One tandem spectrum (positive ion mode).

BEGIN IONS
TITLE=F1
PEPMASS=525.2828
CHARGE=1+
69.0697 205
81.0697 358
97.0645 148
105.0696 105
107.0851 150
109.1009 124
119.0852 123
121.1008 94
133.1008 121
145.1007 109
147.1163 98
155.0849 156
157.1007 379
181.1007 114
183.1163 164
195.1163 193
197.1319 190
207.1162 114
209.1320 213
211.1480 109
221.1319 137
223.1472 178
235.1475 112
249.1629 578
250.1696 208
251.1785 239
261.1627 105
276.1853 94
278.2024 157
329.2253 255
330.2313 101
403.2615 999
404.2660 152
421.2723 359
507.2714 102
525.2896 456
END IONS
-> Formula only (level 4): ion C31H41O7+; adduct uncertain. It comes off at 6.2 min.
Assigned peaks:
  69.0697: C5H9+
  81.0697: C6H9+
  97.0645: C6H9O+
  105.0696: C8H9+
  107.0851: C8H11+
  109.1009: C8H13+
  119.0852: C9H11+
  133.1008: C10H13+
  145.1007: C11H13+
  147.1163: C11H15+
  155.0849: C12H11+
  157.1007: C12H13+
  181.1007: C14H13+
  183.1163: C14H15+
  195.1163: C15H15+
  197.1319: C15H17+
  207.1162: C16H15+
  209.1320: C16H17+
  211.1480: C16H19+
  221.1319: C17H17+
  223.1472: C17H19+
  235.1475: C18H19+
  249.1629: C19H21+
  251.1785: C19H23+
  261.1627: C20H21+
  278.2024: C21H26+•
  329.2253: C25H29+ loss of C6H12O7
  403.2615: C28H35O2+ loss of C3H6O5
  421.2723: C28H37O3+ loss of C3H4O4
  507.2714: C31H39O6+ loss of H2O

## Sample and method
Source: Alternaria
MS platform: Q Exactive
Sample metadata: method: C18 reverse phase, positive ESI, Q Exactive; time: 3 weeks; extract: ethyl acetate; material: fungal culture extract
Data set: Chemical and Genetic Fungal Diversity
Tags: LCMS, ALTERNARIA
